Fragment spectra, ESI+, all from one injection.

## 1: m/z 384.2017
367.175 637 C19H27O7+ loss of NH3
349.165 999 C19H25O6+ loss of H2O + NH3
335.149 409 C18H23O6+ loss of CH7NO
331.154 517 C19H23O5+ loss of 2 H2O + NH3
321.170 528 C18H25O5+ loss of CH5NO2
317.139 325 C18H21O5+ loss of CH9NO2
303.159 560 C18H23O4+ loss of CH7NO3
289.144 427 C17H21O4+ loss of C2H9NO3
271.133 302 C17H19O3+
243.138 286 C16H19O2+
Annotation?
C19H30NO7+; most likely C19H26O7 as [M+NH4]+. No structure assigned. (p = 0.99). Retention time: 397 s.

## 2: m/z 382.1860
365.197 509
365.159 999 C19H25O7+ loss of NH3
347.186 899
347.148 897 C19H23O6+ loss of H2O + NH3
329.175 509
329.138 377 C19H21O5+ loss of 2 H2O + NH3
319.154 649 C18H23O5+ loss of CH5NO2
301.180 373
301.144 486 C18H21O4+ loss of CH7NO3
287.128 327 C17H19O4+ loss of C2H9NO3
Identity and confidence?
C19H28NO7+; most likely C19H24O7 as [M+NH4]+. No structure assigned. (p = 0.96). Retention time: 397 s.

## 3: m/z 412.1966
395.170 432 C20H27O8+ loss of NH3
377.198 258
377.159 647 C20H25O7+ loss of H2O + NH3
363.144 269 C19H23O7+ loss of CH7NO
359.186 259
349.165 292 C19H25O6+ loss of CH5NO2
331.154 301 C19H23O5+ loss of CH7NO3
317.139 271 C18H21O5+ loss of C2H9NO3
155.107 999 C9H15O2+
117.055 491 C5H9O3+
Best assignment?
C20H30NO8+; most likely C20H26O8 as [M+NH4]+. No structure assigned. (p = 0.99). Retention time: 399 s.

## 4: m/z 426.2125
409.186 561 C21H29O8+ loss of NH3
391.175 999 C21H27O7+ loss of H2O + NH3
377.160 397 C20H25O7+ loss of CH7NO
373.164 496 C21H25O6+ loss of 2 H2O + NH3
363.181 337 C20H27O6+ loss of CH5NO2
359.149 415 C20H23O6+ loss of CH9NO2
345.170 454 C20H25O5+ loss of CH7NO3
331.154 414 C19H23O5+ loss of C2H9NO3
327.159 299 C20H23O4+ loss of CH9NO4
313.144 362 C19H21O4+
Best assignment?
C21H32NO8+; most likely C21H28O8 as [M+NH4]+. No structure assigned. (p = 0.93). Retention time: 400 s.

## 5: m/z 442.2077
425.178 532
407.170 999 C21H27O8+ loss of H2O + NH3
389.197 558
389.158 534
379.175 506 C20H27O7+ loss of CH5NO2
375.143 501 C20H23O7+ loss of CH9NO2
361.164 556 C20H25O6+ loss of CH7NO3
347.149 513 C19H23O6+ loss of C2H9NO3
329.138 495 C19H21O5+
117.055 586 C5H9O3+
What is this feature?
The ion is C21H32NO9+. (p = 0.99). Retention time: 401 s.

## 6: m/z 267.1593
249.149 567 C15H21O3+ loss of H2O
217.123 625 C14H17O2+ loss of CH6O2
209.117 844 C12H17O3+ loss of C3H6O
207.138 408 C13H19O2+ loss of C2H4O2
191.107 497 C12H15O2+ loss of C3H8O2
189.128 740 C13H17O+ loss of C2H6O3
173.096 563 C12H13O+ loss of C3H10O3
111.044 999 C6H7O2+
109.101 724 C8H13+
93.070 394 C7H9+
Identity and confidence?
The ion is C15H23O4+. (p = 1.00). Retention time: 401 s.

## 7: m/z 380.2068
380.208 275 C20H30NO6+ (precursor)
363.181 897 C20H27O6+ loss of NH3
363.143 299
345.170 999 C20H25O5+ loss of H2O + NH3
345.133 194
327.159 392 C20H23O4+ loss of 2 H2O + NH3
317.175 418 C19H25O4+ loss of CH5NO2
299.164 413 C19H23O3+ loss of CH7NO3
285.149 224 C18H21O3+ loss of C2H9NO3
281.154 191 C19H21O2+ loss of CH9NO4
Best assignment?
C20H30NO6+; most likely C20H26O6 as [M+NH4]+. No structure assigned. (p = 0.98). Retention time: 401 s.

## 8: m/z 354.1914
337.165 169 C18H25O6+ loss of NH3
319.216 64
319.155 205 C18H23O5+ loss of H2O + NH3
301.144 78 C18H21O4+ loss of 2 H2O + NH3
291.159 99 C17H23O4+ loss of CH5NO2
273.149 85 C17H21O3+ loss of CH7NO3
169.122 999 C10H17O2+
133.086 74 C6H13O3+
99.044 77 C5H7O2+
89.060 125 C4H9O2+
Best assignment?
C18H28NO6+; most likely C18H24O6 as [M+NH4]+. No structure assigned. (p = 0.98). Retention time: 401 s.

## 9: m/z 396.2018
379.175 815 C20H27O7+ loss of NH3
361.165 999 C20H25O6+ loss of H2O + NH3
347.149 256 C19H23O6+ loss of CH7NO
343.154 430 C20H23O5+ loss of 2 H2O + NH3
333.170 444 C19H25O5+ loss of CH5NO2
329.139 255 C19H21O5+ loss of CH9NO2
319.154 504 C18H23O5+ loss of C2H7NO2
315.159 446 C19H23O4+ loss of CH7NO3
301.144 319 C18H21O4+ loss of C2H9NO3
283.133 249 C18H19O3+
What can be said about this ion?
C20H30NO7+; most likely C20H26O7 as [M+NH4]+. No structure assigned. (p = 0.97). Retention time: 402 s.

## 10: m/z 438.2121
421.186 773 C22H29O8+ loss of NH3
403.175 999 C22H27O7+ loss of H2O + NH3
389.159 291 C21H25O7+ loss of CH7NO
385.203 293
385.164 477 C22H25O6+ loss of 2 H2O + NH3
375.180 563 C21H27O6+ loss of CH5NO2
357.170 605 C21H25O5+ loss of CH7NO3
343.154 386 C20H23O5+ loss of C2H9NO3
325.144 330 C20H21O4+
297.149 359 C19H21O3+
Identity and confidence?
C22H32NO8+; most likely C22H28O8 as [M+NH4]+. No structure assigned. (p = 0.97). Retention time: 402 s.

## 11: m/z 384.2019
367.176 691 C19H27O7+ loss of NH3
349.165 999 C19H25O6+ loss of H2O + NH3
335.149 353 C18H23O6+ loss of CH7NO
331.154 509 C19H23O5+ loss of 2 H2O + NH3
321.170 527 C18H25O5+ loss of CH5NO2
317.139 325 C18H21O5+ loss of CH9NO2
303.159 548 C18H23O4+ loss of CH7NO3
289.144 362 C17H21O4+ loss of C2H9NO3
271.133 324 C17H19O3+
243.138 297 C16H19O2+
What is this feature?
C19H30NO7+; most likely C19H26O7 as [M+NH4]+. No structure assigned. (p = 0.98). Retention time: 403 s.

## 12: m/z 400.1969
383.170 420 C19H27O8+ loss of NH3
365.160 999 C19H25O7+ loss of H2O + NH3
351.144 600 C18H23O7+ loss of CH7NO
347.149 464 C19H23O6+ loss of 2 H2O + NH3
337.165 445 C18H25O6+ loss of CH5NO2
333.133 507 C18H21O6+ loss of CH9NO2
319.154 536 C18H23O5+ loss of CH7NO3
305.139 513 C17H21O5+ loss of C2H9NO3
287.128 471 C17H19O4+
259.133 411 C16H19O3+
What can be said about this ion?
C19H30NO8+; most likely C19H26O8 as [M+NH4]+. No structure assigned. (p = 0.97). Retention time: 403 s.

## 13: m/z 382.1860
365.197 531
365.159 982 C19H25O7+ loss of NH3
347.186 907
347.148 999 C19H23O6+ loss of H2O + NH3
329.175 613
329.138 361 C19H21O5+ loss of 2 H2O + NH3
319.154 660 C18H23O5+ loss of CH5NO2
301.180 436
301.144 468 C18H21O4+ loss of CH7NO3
287.128 346 C17H19O4+ loss of C2H9NO3
What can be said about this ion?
C19H28NO7+; most likely C19H24O7 as [M+NH4]+. No structure assigned. (p = 0.95). Retention time: 404 s.

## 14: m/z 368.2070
351.181 762 C19H27O6+ loss of NH3
351.143 450
333.170 999 C19H25O5+ loss of H2O + NH3
333.133 372
315.159 432 C19H23O4+ loss of 2 H2O + NH3
305.175 449 C18H25O4+ loss of CH5NO2
305.138 302 C17H21O5+ loss of C2H9NO
287.164 516 C18H23O3+ loss of CH7NO3
273.149 232 C17H21O3+ loss of C2H9NO3
259.169 228 C17H23O2+
What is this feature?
C19H30NO6+; most likely C19H26O6 as [M+NH4]+. No structure assigned. (p = 0.96). Retention time: 404 s.

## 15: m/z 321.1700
321.170 999 C18H25O5+ (precursor)
303.159 679 C18H23O4+ loss of H2O
285.149 434 C18H21O3+ loss of 2 H2O
275.165 221 C17H23O3+ loss of CH2O2
261.149 374 C16H21O3+ loss of C2H4O2
257.154 289 C17H21O2+ loss of CH2O2 + H2O
243.138 332 C16H19O2+ loss of C2H6O3
201.128 260 C14H17O+
137.096 274 C9H13O+
123.081 456 C8H11O+
What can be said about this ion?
The ion is C18H25O5+. (p = 1.00) Possibly an in-source product of scan 11. Retention time: 404 s.

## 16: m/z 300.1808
283.154 999 C15H23O5+ loss of NH3
265.144 544 C15H21O4+ loss of H2O + NH3
225.112 190 C12H17O4+ loss of C3H9NO
223.133 366 C13H19O3+ loss of C2H7NO2
207.102 83 C12H15O3+ loss of C3H11NO2
205.123 103 C13H17O2+ loss of C2H9NO3
181.122 109 C11H17O2+
181.086 224 C10H13O3+
113.060 104 C6H9O2+
107.086 104 C8H11+
Annotation?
C15H26NO5+; most likely C15H22O5 as [M+NH4]+. No structure assigned. (p = 0.99). Retention time: 405 s.

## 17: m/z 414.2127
379.175 999 C20H27O7+ loss of H2O + NH3
365.160 400 C19H25O7+ loss of CH7NO
361.165 561 C20H25O6+ loss of 2 H2O + NH3
347.149 475 C19H23O6+ loss of CH9NO2
333.170 559 C19H25O5+ loss of CH7NO3
319.154 487 C18H23O5+ loss of C2H9NO3
301.144 508 C18H21O4+
183.102 661 C10H15O3+
165.091 560 C10H13O2+
95.049 395 C6H7O+
What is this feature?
C20H32NO8+; most likely C20H28O8 as [M+NH4]+. No structure assigned. (p = 0.97). Retention time: 405 s.

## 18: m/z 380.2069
380.208 224 C20H30NO6+ (precursor)
363.181 999 C20H27O6+ loss of NH3
363.143 271
345.170 903 C20H25O5+ loss of H2O + NH3
345.133 223
327.159 409 C20H23O4+ loss of 2 H2O + NH3
317.175 429 C19H25O4+ loss of CH5NO2
317.138 199 C18H21O5+ loss of C2H9NO
299.164 385 C19H23O3+ loss of CH7NO3
285.149 219 C18H21O3+ loss of C2H9NO3
Annotation?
C20H30NO6+; most likely C20H26O6 as [M+NH4]+. No structure assigned. (p = 0.97). Retention time: 407 s.

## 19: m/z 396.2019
379.175 839 C20H27O7+ loss of NH3
361.165 999 C20H25O6+ loss of H2O + NH3
347.149 269 C19H23O6+ loss of CH7NO
343.154 451 C20H23O5+ loss of 2 H2O + NH3
333.170 500 C19H25O5+ loss of CH5NO2
329.139 260 C19H21O5+ loss of CH9NO2
319.154 232 C18H23O5+ loss of C2H7NO2
315.159 464 C19H23O4+ loss of CH7NO3
301.144 343 C18H21O4+ loss of C2H9NO3
297.149 257 C19H21O3+ loss of CH9NO4
What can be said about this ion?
C20H30NO7+; most likely C20H26O7 as [M+NH4]+. No structure assigned. (p = 0.98). Retention time: 408 s.

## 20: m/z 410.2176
393.191 760 C21H29O7+ loss of NH3
393.152 384
375.180 999 C21H27O6+ loss of H2O + NH3
375.142 455
361.165 364 C20H25O6+ loss of CH7NO
357.170 504 C21H25O5+ loss of 2 H2O + NH3
347.185 311 C20H27O5+ loss of CH5NO2
329.175 435 C20H25O4+ loss of CH7NO3
315.159 375 C19H23O4+ loss of C2H9NO3
215.167 773 C15H21N+•
Which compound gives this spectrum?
The ion is C21H32NO7+. (p = 1.00). Retention time: 409 s.

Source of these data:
Source given for the study: Ocean Environmental Samples
Instrument: Q Exactive
This injection: method: Q Exactive
Dataset: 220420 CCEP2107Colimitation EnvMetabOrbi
